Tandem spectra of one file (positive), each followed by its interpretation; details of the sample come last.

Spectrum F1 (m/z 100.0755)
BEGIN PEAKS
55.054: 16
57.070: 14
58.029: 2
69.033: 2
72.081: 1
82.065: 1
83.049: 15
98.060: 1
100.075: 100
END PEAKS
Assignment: The ion is C5H10NO+. Confidence 1.00. tR 3.7 min.
Peaks:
- 55.054 C4H7+ (CH3NO lost)
- 57.070 C4H9+ (HNCO lost)
- 58.029 C2H4NO+ (C3H6 lost)
- 69.033 C4H5O+ (CH5N lost)
- 72.081 C4H10N+ (CO lost)
- 82.065 C5H8N+ (H2O lost)
- 83.049 C5H7O+ (NH3 lost)
- 100.075 C5H10NO+ (precursor)

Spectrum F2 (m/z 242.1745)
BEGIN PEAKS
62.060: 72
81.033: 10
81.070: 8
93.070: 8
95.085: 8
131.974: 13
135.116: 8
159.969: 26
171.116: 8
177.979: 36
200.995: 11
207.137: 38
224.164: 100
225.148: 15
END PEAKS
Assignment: Ion C13H24NO3+, likely [M+H]+ of C13H23NO3; structure open. Class: Organonitrogen compounds. Confidence 0.90. tR 3.7 min.
Peaks:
- 62.060 C2H8NO+ (C11H16O2 lost)
- 81.033 C5H5O+ (C8H19NO2 lost)
- 81.070 C6H9+ (C7H15NO3 lost)
- 93.070 C7H9+ (C6H15NO3 lost)
- 95.085 C7H11+ (C6H13NO3 lost)
- 135.116 C10H15+ (C3H9NO3 lost)
- 171.116 C13H15+ (H9NO3 lost)
- 207.137 C13H19O2+ (H2O + NH3 lost)
- 224.164 C13H22NO2+ (H2O lost)
- 225.148 C13H21O3+ (NH3 lost)

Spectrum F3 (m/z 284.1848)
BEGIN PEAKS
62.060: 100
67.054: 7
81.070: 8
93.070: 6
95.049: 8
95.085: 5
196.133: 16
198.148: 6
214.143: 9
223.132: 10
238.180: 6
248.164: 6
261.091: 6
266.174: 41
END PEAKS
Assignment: The ion is C15H26NO4+. Confidence 0.99. tR 3.8 min.
Peaks:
- 62.060 C2H8NO+
- 67.054 C5H7+
- 81.070 C6H9+
- 93.070 C7H9+ (C8H17NO4 lost)
- 95.049 C6H7O+ (C9H19NO3 lost)
- 95.085 C7H11+ (C8H15NO4 lost)
- 196.133 C11H18NO2+ (C4H8O2 lost)
- 198.148 C11H20NO2+ (C4H6O2 lost)
- 214.143 C11H20NO3+ (C4H6O lost)
- 223.132 C13H19O3+ (C2H7NO lost)
- 238.180 C14H24NO2+ (CH2O2 lost)
- 248.164 C15H22NO2+ (2 H2O lost)
- 266.174 C15H24NO3+ (H2O lost)

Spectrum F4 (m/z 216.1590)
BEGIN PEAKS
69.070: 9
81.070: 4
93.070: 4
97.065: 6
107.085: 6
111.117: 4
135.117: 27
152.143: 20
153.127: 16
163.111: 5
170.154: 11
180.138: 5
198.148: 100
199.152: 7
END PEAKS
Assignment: Ion C11H22NO3+, likely [M+H]+ of C11H21NO3; structure open. Confidence 0.99. tR 3.8 min.
Peaks:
- 69.070 C5H9+ (C6H13NO3 lost)
- 81.070 C6H9+ (C5H13NO3 lost)
- 93.070 C7H9+ (C4H13NO3 lost)
- 97.065 C6H9O+ (C5H13NO2 lost)
- 107.085 C8H11+ (C3H11NO3 lost)
- 135.117 C10H15+ (CH7NO3 lost)
- 152.143 C10H18N+ (CH2O2 + H2O lost)
- 153.127 C10H17O+ (CH5NO2 lost)
- 163.111 C11H15O+ (2 H2O + NH3 lost)
- 170.154 C10H20NO+ (CH2O2 lost)
- 180.138 C11H18NO+ (2 H2O lost)
- 198.148 C11H20NO2+ (H2O lost)
Ranked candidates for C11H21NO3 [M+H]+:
- 11-amino-11-oxoundecanoic acid, NC(=O)CCCCCCCCCC(=O)O (in silico): 0.19
- 11-amino-2-oxoundecanoic acid, NCCCCCCCCCC(=O)C(=O)O: 0.03
- none of these: 0.78

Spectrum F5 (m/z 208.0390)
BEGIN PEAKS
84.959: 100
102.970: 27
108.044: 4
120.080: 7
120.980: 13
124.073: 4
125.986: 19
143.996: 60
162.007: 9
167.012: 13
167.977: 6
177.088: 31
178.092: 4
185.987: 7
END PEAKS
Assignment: No confident match or formula. tR 3.8 min.

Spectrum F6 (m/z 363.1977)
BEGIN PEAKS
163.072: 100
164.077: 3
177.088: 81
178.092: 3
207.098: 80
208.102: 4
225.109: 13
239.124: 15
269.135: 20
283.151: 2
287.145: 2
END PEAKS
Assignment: Ion C13H27N6O6+, likely [M+H]+ of C13H26N6O6; structure open. Class: Organonitrogen compounds. Confidence 0.94. tR 3.8 min.
Peaks:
- 163.072 C6H7N6+
- 177.088 C7H9N6+ (C6H18O6 lost)
- 269.135 C10H17N6O3+ (C3H10O3 lost)
Ranked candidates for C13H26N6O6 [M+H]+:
- COCN(CO)c1nc(N(CO)COC)nc(N(COC)COC)n1: 0.46
- COCN(COC)c1nc(N(CO)CO)nc(N(COC)COC)n1: 0.23
- none of these: 0.31

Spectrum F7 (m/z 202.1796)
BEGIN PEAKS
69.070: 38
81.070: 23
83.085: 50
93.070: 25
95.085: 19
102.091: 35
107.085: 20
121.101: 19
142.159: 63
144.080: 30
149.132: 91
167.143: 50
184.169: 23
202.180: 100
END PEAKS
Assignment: The ion is C11H24NO2+. Confidence 1.00. tR 3.9 min.
Peaks:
- 69.070 C5H9+ (C6H15NO2 lost)
- 81.070 C6H9+ (C5H15NO2 lost)
- 83.085 C6H11+ (C5H13NO2 lost)
- 93.070 C7H9+ (C4H15NO2 lost)
- 95.085 C7H11+ (C4H13NO2 lost)
- 102.091 C5H12NO+ (C6H12O lost)
- 107.085 C8H11+ (C3H13NO2 lost)
- 121.101 C9H13+ (C2H11NO2 lost)
- 142.159 C9H20N+ (C2H4O2 lost)
- 149.132 C11H17+ (2 H2O + NH3 lost)
- 167.143 C11H19O+ (H2O + NH3 lost)
- 184.169 C11H22NO+ (H2O lost)
- 202.180 C11H24NO2+ (precursor)

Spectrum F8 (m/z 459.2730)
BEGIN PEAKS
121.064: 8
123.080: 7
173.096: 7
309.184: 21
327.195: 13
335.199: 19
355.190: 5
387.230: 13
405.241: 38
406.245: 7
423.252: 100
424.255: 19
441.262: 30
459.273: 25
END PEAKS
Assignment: The ion is C27H39O6+. Class: Steroids and steroid derivatives. Confidence 0.99. tR 3.9 min.
Peaks:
- 121.064 C8H9O+
- 123.080 C8H11O+
- 173.096 C12H13O+
- 309.184 C21H25O2+ (C6H14O4 lost)
- 327.195 C21H27O3+ (C6H12O3 lost)
- 355.190 C22H27O4+ (C5H12O2 lost)
- 387.230 C27H31O2+ (H8O4 lost)
- 405.241 C27H33O3+ (3 H2O lost)
- 423.252 C27H35O4+ (2 H2O lost)
- 441.262 C27H37O5+ (H2O lost)
- 459.273 C27H39O6+ (precursor)

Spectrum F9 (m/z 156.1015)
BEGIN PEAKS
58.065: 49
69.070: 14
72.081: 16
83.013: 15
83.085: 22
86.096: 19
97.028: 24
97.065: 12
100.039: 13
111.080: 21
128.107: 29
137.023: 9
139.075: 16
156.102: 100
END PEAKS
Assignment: The ion is C8H14NO2+. Confidence 1.00. tR 4.1 min.
Peaks:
- 58.065 C3H8N+ (C5H6O2 lost)
- 69.070 C5H9+ (C3H5NO2 lost)
- 72.081 C4H10N+ (C4H4O2 lost)
- 83.013 C4H3O2+ (C4H11N lost)
- 83.085 C6H11+ (C2H3NO2 lost)
- 86.096 C5H12N+ (C3H2O2 lost)
- 97.028 C5H5O2+ (C3H9N lost)
- 97.065 C6H9O+ (C2H5NO lost)
- 100.039 C4H6NO2+ (C4H8 lost)
- 111.080 C7H11O+ (CH3NO lost)
- 128.107 C7H14NO+ (CO lost)
- 139.075 C8H11O2+ (NH3 lost)
- 156.102 C8H14NO2+ (precursor)
Ranked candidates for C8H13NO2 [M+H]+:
- Bemegride, CCC1(C)CC(=O)NC(=O)C1: 0.32
- none of these: 0.68

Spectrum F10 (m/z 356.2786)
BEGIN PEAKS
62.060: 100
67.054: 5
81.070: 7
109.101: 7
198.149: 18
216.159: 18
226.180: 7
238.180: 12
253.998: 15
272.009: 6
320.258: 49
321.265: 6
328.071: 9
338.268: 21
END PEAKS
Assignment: Ion C20H38NO4+, likely [M+H]+ of C20H37NO4; structure open. Class: Organonitrogen compounds. Confidence 0.89. tR 4.1 min.
Peaks:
- 62.060 C2H8NO+
- 67.054 C5H7+
- 81.070 C6H9+
- 109.101 C8H13+
- 198.149 C11H20NO2+ (C9H18O2 lost)
- 216.159 C11H22NO3+ (C9H16O lost)
- 226.180 C13H24NO2+ (C7H14O2 lost)
- 238.180 C14H24NO2+ (C6H14O2 lost)
- 320.258 C20H34NO2+ (2 H2O lost)
- 338.268 C20H36NO3+ (H2O lost)

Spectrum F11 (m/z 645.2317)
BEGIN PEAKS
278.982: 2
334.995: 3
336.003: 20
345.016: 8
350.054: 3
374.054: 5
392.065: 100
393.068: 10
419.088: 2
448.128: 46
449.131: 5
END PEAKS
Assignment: No confident match or formula. tR 4.2 min.

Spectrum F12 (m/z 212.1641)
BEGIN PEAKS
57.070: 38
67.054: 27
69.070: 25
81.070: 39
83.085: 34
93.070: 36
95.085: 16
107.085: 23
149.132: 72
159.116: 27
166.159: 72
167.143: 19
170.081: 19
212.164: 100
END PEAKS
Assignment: Level 3: related to the [M+H-H2O]+ ion of Dodecanedioic acid, O=C(O)CCCCCCCCCCC(=O)O, with +HN -O (-0.9840 Da). That gives C12H22NO2+. The link is tentative. tR 4.2 min.
Peaks:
- 57.070 C4H9+ (C8H13NO2 lost)
- 67.054 C5H7+ (C7H15NO2 lost)
- 69.070 C5H9+ (C7H13NO2 lost)
- 81.070 C6H9+ (C6H13NO2 lost)
- 83.085 C6H11+ (C6H11NO2 lost)
- 93.070 C7H9+ (C5H13NO2 lost)
- 95.085 C7H11+ (C5H11NO2 lost)
- 107.085 C8H11+ (C4H11NO2 lost)
- 149.132 C11H17+ (CH5NO2 lost)
- 159.116 C12H15+ (2 H2O + NH3 lost)
- 166.159 C11H20N+ (CH2O2 lost)
- 167.143 C11H19O+ (CH3NO lost)
- 212.164 C12H22NO2+ (precursor)

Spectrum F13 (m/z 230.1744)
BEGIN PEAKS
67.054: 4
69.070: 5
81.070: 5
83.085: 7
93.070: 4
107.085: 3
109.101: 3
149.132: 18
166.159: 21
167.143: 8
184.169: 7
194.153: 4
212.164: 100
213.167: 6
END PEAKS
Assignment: Ion C12H24NO3+, likely [M+H]+ of C12H23NO3; structure open. Class: Fatty Acyls. Confidence 0.98. tR 4.2 min.
Peaks:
- 69.070 C5H9+ (C7H15NO3 lost)
- 81.070 C6H9+ (C6H15NO3 lost)
- 83.085 C6H11+ (C6H13NO3 lost)
- 93.070 C7H9+ (C5H15NO3 lost)
- 149.132 C11H17+ (CH7NO3 lost)
- 166.159 C11H20N+ (CH2O2 + H2O lost)
- 167.143 C11H19O+ (CH5NO2 lost)
- 184.169 C11H22NO+ (CH2O2 lost)
- 212.164 C12H22NO2+ (H2O lost)
Ranked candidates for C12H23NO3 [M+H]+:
- 12-amino-12-oxododecanoic acid, NC(=O)CCCCCCCCCCC(=O)O (in silico): 0.21
- none of these: 0.79

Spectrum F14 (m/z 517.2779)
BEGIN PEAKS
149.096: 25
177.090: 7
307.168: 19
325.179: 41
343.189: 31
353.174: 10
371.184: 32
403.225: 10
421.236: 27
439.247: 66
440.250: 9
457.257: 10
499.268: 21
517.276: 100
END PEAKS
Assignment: The ion is C29H41O8+. Confidence 0.97. tR 4.2 min.
Peaks:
- 149.096 C10H13O+
- 177.090 C11H13O2+
- 307.168 C21H23O2+
- 325.179 C21H25O3+ (C8H16O5 lost)
- 343.189 C21H27O4+ (C8H14O4 lost)
- 353.174 C22H25O4+ (C7H16O4 lost)
- 371.184 C22H27O5+ (C7H14O3 lost)
- 403.225 C27H31O3+ (C2H10O5 lost)
- 421.236 C27H33O4+ (C2H8O4 lost)
- 439.247 C27H35O5+ (C2H6O3 lost)
- 457.257 C27H37O6+ (C2H4O2 lost)
- 499.268 C29H39O7+ (H2O lost)
- 517.276 C29H41O8+ (precursor)

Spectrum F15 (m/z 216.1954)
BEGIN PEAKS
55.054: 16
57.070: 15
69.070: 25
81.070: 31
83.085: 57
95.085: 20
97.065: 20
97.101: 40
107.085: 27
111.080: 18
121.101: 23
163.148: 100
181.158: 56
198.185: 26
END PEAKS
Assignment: The ion is C12H26NO2+. Class: Fatty Acyls. Confidence 1.00. tR 4.3 min.
Peaks:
- 55.054 C4H7+ (C8H19NO2 lost)
- 57.070 C4H9+ (C8H17NO2 lost)
- 69.070 C5H9+ (C7H17NO2 lost)
- 81.070 C6H9+ (C6H17NO2 lost)
- 83.085 C6H11+ (C6H15NO2 lost)
- 95.085 C7H11+ (C5H15NO2 lost)
- 97.065 C6H9O+ (C6H17NO lost)
- 97.101 C7H13+ (C5H13NO2 lost)
- 107.085 C8H11+ (C4H15NO2 lost)
- 111.080 C7H11O+ (C5H15NO lost)
- 121.101 C9H13+ (C3H13NO2 lost)
- 163.148 C12H19+ (2 H2O + NH3 lost)
- 181.158 C12H21O+ (H2O + NH3 lost)
- 198.185 C12H24NO+ (H2O lost)

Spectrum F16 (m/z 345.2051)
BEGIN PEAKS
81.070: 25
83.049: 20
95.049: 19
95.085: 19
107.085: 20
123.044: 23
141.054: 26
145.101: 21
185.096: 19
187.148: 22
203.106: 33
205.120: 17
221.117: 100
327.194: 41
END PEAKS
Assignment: The ion is C21H29O4+. Confidence 1.00. tR 4.3 min.
Peaks:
- 81.070 C6H9+
- 83.049 C5H7O+
- 95.049 C6H7O+
- 95.085 C7H11+
- 107.085 C8H11+
- 123.044 C7H7O2+
- 141.054 C7H9O3+
- 145.101 C11H13+
- 185.096 C13H13O+ (C8H16O3 lost)
- 187.148 C14H19+ (C7H10O4 lost)
- 203.106 C13H15O2+ (C8H14O2 lost)
- 221.117 C13H17O3+ (C8H12O lost)
- 327.194 C21H27O3+ (H2O lost)

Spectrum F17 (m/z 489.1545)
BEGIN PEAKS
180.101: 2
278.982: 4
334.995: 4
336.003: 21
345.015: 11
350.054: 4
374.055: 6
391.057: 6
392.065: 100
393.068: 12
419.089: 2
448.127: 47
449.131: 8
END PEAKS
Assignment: Unknown. tR 4.3 min.

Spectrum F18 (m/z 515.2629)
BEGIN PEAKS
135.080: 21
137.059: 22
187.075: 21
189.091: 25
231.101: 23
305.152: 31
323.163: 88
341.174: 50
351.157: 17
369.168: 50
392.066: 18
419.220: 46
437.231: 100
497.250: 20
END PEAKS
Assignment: The ion is C29H39O8+. Confidence 0.97. tR 4.3 min.
Peaks:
- 135.080 C9H11O+
- 137.059 C8H9O2+
- 187.075 C12H11O2+
- 189.091 C12H13O2+
- 231.101 C14H15O3+
- 305.152 C21H21O2+
- 323.163 C21H23O3+ (C8H16O5 lost)
- 341.174 C21H25O4+ (C8H14O4 lost)
- 351.157 C22H23O4+ (C7H16O4 lost)
- 369.168 C22H25O5+ (C7H14O3 lost)
- 419.220 C27H31O4+ (C2H8O4 lost)
- 437.231 C27H33O5+ (C2H6O3 lost)
- 497.250 C29H37O7+ (H2O lost)

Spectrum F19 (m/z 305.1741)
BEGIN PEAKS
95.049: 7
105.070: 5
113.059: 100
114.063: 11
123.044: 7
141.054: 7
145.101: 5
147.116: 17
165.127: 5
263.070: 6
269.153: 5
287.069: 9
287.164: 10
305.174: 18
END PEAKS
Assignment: The ion is C18H25O4+. Confidence 1.00. tR 4.4 min.
Peaks:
- 95.049 C6H7O+
- 105.070 C8H9+
- 113.059 C6H9O2+ (C12H16O2 lost)
- 123.044 C7H7O2+ (C11H18O2 lost)
- 141.054 C7H9O3+ (C11H16O lost)
- 145.101 C11H13+ (C7H12O4 lost)
- 147.116 C11H15+ (C7H10O4 lost)
- 165.127 C11H17O+ (C7H8O3 lost)
- 269.153 C18H21O2+ (2 H2O lost)
- 287.164 C18H23O3+ (H2O lost)
- 305.174 C18H25O4+ (precursor)

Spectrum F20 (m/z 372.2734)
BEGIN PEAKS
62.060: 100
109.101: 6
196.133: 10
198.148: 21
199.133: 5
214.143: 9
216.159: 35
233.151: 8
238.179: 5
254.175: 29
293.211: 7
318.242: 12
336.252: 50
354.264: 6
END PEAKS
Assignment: Ion C20H38NO5+, likely [M+H]+ of C20H37NO5; structure open. Confidence 0.92. tR 4.4 min.
Peaks:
- 62.060 C2H8NO+
- 109.101 C8H13+
- 196.133 C11H18NO2+ (C9H20O3 lost)
- 198.148 C11H20NO2+ (C9H18O3 lost)
- 199.133 C11H19O3+ (C9H19NO2 lost)
- 214.143 C11H20NO3+ (C9H18O2 lost)
- 216.159 C11H22NO3+ (C9H16O2 lost)
- 238.179 C14H24NO2+ (C6H14O3 lost)
- 254.175 C14H24NO3+ (C6H14O2 lost)
- 293.211 C18H29O3+ (C2H9NO2 lost)
- 318.242 C20H32NO2+ (3 H2O lost)
- 336.252 C20H34NO3+ (2 H2O lost)
- 354.264 C20H36NO4+ (H2O lost)

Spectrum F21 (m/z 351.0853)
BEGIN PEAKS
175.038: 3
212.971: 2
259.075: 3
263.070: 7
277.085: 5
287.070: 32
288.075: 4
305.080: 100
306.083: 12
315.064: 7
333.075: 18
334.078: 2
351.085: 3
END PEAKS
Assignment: Ion C20H15O6+, likely [M+H]+ of C20H14O6; structure open. Confidence 0.96. tR 4.4 min.
Peaks:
- 263.070 C17H11O3+ (C3H4O3 lost)
- 277.085 C18H13O3+ (C2H2O3 lost)
- 287.070 C19H11O3+ (CH2O2 + H2O lost)
- 305.080 C19H13O4+ (CH2O2 lost)
- 315.064 C20H11O4+ (2 H2O lost)
- 333.075 C20H13O5+ (H2O lost)
- 351.085 C20H15O6+ (precursor)
Ranked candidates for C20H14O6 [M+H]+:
- Stemphyltoxin II, O=C1CCC2(O)c3c(ccc(O)c31)-c1ccc(O)c3c1C2C1OC1C3=O: 0.15
- Daldinone H, O=C1CC2(O)C(=C3c4c2ccc(O)c4C(=O)CC3O)c2cccc(O)c21: 0.11
- none of these: 0.74

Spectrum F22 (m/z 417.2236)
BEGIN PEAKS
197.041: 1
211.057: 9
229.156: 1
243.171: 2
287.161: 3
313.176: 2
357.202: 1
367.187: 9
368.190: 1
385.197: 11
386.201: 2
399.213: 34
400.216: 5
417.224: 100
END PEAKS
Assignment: Ion C22H34NaO6+, likely [M+Na]+ of C22H34O6; structure open. Confidence 0.98. tR 4.4 min.
Peaks:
- 197.041 C7H10NaO5+
- 211.057 C8H12NaO5+
- 243.171 C15H24NaO+ (C7H10O5 lost)
- 287.161 C16H24NaO3+ (C6H10O3 lost)
- 313.176 C18H26NaO3+ (C4H8O3 lost)
- 357.202 C20H30NaO4+ (C2H4O2 lost)
- 385.197 C21H30NaO5+ (CH4O lost)
- 399.213 C22H32NaO5+ (H2O lost)
- 417.224 C22H34NaO6+ (precursor)

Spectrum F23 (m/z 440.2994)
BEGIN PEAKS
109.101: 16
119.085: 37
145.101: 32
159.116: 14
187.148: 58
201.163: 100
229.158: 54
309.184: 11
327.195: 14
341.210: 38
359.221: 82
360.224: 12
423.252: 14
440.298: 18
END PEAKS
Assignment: Ion C24H42NO6+, likely [M+NH4]+ of C24H38O6; structure open. Confidence 0.94. tR 4.4 min.
Peaks:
- 109.101 C8H13+
- 119.085 C9H11+
- 145.101 C11H13+
- 159.116 C12H15+
- 187.148 C14H19+
- 201.163 C15H21+
- 229.158 C16H21O+
- 309.184 C21H25O2+ (C3H17NO4 lost)
- 327.195 C21H27O3+ (C3H15NO3 lost)
- 341.210 C22H29O3+ (C2H13NO3 lost)
- 359.221 C22H31O4+ (C2H11NO2 lost)
- 440.298 C24H42NO6+ (precursor)

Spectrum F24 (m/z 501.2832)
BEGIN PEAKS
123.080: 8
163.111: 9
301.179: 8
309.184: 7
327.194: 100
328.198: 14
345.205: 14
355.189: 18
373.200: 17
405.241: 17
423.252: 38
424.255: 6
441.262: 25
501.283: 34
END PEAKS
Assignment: The ion is C29H41O7+. Confidence 0.95. tR 4.5 min.
Peaks:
- 123.080 C8H11O+
- 163.111 C11H15O+
- 301.179 C19H25O3+
- 309.184 C21H25O2+ (C8H16O5 lost)
- 327.194 C21H27O3+ (C8H14O4 lost)
- 345.205 C21H29O4+ (C8H12O3 lost)
- 355.189 C22H27O4+ (C7H14O3 lost)
- 373.200 C22H29O5+ (C7H12O2 lost)
- 405.241 C27H33O3+ (C2H8O4 lost)
- 423.252 C27H35O4+ (C2H6O3 lost)
- 441.262 C27H37O5+ (C2H4O2 lost)
- 501.283 C29H41O7+ (precursor)

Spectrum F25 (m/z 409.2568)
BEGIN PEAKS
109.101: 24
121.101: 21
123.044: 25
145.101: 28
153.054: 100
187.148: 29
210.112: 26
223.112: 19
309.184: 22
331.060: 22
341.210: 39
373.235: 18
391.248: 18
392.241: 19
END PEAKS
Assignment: Ion C23H37O6+, likely [M+H]+ of C23H36O6; structure open. Class: Prenol lipids. Confidence 0.90. tR 4.5 min.
Peaks:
- 109.101 C8H13+
- 121.101 C9H13+
- 123.044 C7H7O2+
- 145.101 C11H13+
- 153.054 C8H9O3+
- 187.148 C14H19+
- 223.112 C16H15O+ (C7H22O5 lost)
- 309.184 C21H25O2+ (C2H12O4 lost)
- 341.210 C22H29O3+ (CH8O3 lost)
- 373.235 C23H33O4+ (2 H2O lost)
- 391.248 C23H35O5+ (H2O lost)

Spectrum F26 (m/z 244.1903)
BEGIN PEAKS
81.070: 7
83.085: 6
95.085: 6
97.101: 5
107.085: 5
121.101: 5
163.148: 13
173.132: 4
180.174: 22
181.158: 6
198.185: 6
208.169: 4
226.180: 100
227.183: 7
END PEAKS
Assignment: Ion C13H26NO3+, likely [M+H]+ of C13H25NO3; structure open. Class: Fatty Acyls. Confidence 0.99. tR 4.5 min.
Peaks:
- 81.070 C6H9+ (C7H17NO3 lost)
- 83.085 C6H11+ (C7H15NO3 lost)
- 95.085 C7H11+ (C6H15NO3 lost)
- 97.101 C7H13+ (C6H13NO3 lost)
- 107.085 C8H11+ (C5H15NO3 lost)
- 121.101 C9H13+ (C4H13NO3 lost)
- 163.148 C12H19+ (CH7NO3 lost)
- 180.174 C12H22N+ (CH2O2 + H2O lost)
- 181.158 C12H21O+ (CH5NO2 lost)
- 198.185 C12H24NO+ (CH2O2 lost)
- 226.180 C13H24NO2+ (H2O lost)
Ranked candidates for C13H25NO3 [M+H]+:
- 13-amino-13-oxotridecanoic acid, NC(=O)CCCCCCCCCCCC(=O)O (in silico): 0.21
- none of these: 0.79

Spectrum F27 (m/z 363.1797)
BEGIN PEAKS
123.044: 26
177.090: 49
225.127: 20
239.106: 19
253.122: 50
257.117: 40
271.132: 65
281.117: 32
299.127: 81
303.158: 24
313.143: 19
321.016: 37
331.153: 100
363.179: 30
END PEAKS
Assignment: Ion C20H27O6+, likely [M+H]+ of C20H26O6; structure open. Confidence 0.95. tR 4.6 min.
Peaks:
- 123.044 C7H7O2+
- 177.090 C11H13O2+ (C9H14O4 lost)
- 225.127 C16H17O+ (C4H10O5 lost)
- 253.122 C17H17O2+ (C3H10O4 lost)
- 257.117 C16H17O3+ (C4H10O3 lost)
- 271.132 C17H19O3+ (C3H8O3 lost)
- 281.117 C18H17O3+ (C2H10O3 lost)
- 299.127 C18H19O4+ (C2H8O2 lost)
- 303.158 C18H23O4+ (C2H4O2 lost)
- 313.143 C19H21O4+ (CH6O2 lost)
- 331.153 C19H23O5+ (CH4O lost)
- 363.179 C20H27O6+ (precursor)

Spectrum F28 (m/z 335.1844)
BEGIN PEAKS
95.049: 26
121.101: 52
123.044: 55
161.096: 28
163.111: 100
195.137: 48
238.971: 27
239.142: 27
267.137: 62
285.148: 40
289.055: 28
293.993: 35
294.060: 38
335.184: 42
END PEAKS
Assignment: Ion C19H27O5+, likely [M+H]+ of C19H26O5; structure open. Confidence 0.91. tR 4.6 min.
Peaks:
- 95.049 C6H7O+
- 121.101 C9H13+
- 123.044 C7H7O2+
- 161.096 C11H13O+ (C8H14O4 lost)
- 163.111 C11H15O+ (C8H12O4 lost)
- 195.137 C12H19O2+ (C7H8O3 lost)
- 239.142 C17H19O+ (C2H8O4 lost)
- 267.137 C18H19O2+ (CH8O3 lost)
- 285.148 C18H21O3+ (CH6O2 lost)
- 335.184 C19H27O5+ (precursor)
Ranked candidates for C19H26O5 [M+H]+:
- Methyl nortricycloalternarate, COC(=O)CCC(C)C1=CCC2(C)OC3=C(CC12)C(=O)CCC3O: 0.18
- COC(=O)CCC(C)C1=CCC2(C)OC3=C(CC12)C(=O)C(O)CC3 (in silico): 0.03
- none of these: 0.79

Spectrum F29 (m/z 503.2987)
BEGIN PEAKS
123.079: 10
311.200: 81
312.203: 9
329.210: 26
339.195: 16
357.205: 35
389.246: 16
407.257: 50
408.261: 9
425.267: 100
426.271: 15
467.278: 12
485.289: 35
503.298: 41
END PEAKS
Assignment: The ion is C29H43O7+. Confidence 0.99. tR 4.6 min.
Peaks:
- 311.200 C21H27O2+ (C8H16O5 lost)
- 329.210 C21H29O3+ (C8H14O4 lost)
- 339.195 C22H27O3+ (C7H16O4 lost)
- 357.205 C22H29O4+ (C7H14O3 lost)
- 389.246 C27H33O2+ (C2H10O5 lost)
- 407.257 C27H35O3+ (C2H8O4 lost)
- 425.267 C27H37O4+ (C2H6O3 lost)
- 467.278 C29H39O5+ (2 H2O lost)
- 485.289 C29H41O6+ (H2O lost)
- 503.298 C29H43O7+ (precursor)

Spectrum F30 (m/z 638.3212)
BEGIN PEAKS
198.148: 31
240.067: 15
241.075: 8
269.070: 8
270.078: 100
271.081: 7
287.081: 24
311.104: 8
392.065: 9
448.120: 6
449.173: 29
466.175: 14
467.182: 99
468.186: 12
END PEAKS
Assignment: Formula C36H40FN7O3 ([M+H]+), rings plus double bonds: 20. No structure assigned. tR 4.7 min.
Peaks:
- 198.148 C11H20NO2+
- 240.067 C12H7FN5+
- 241.075 C17H9N2+
- 270.078 C13H9FN5O+
- 287.081 C18H11N2O2+
- 466.175 C26H22N6O3+•
- 467.182 C26H23N6O3+ (C10H18FN lost)

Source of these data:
MS platform: Q Exactive
Study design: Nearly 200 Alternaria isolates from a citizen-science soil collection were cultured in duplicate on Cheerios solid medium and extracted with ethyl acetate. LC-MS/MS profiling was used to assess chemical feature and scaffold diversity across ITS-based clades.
Run type: standard
Material: altertoxin II
Extract: ethyl acetate
Method: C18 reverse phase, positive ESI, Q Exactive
Title: Chemical and Genetic Fungal Diversity
MassIVE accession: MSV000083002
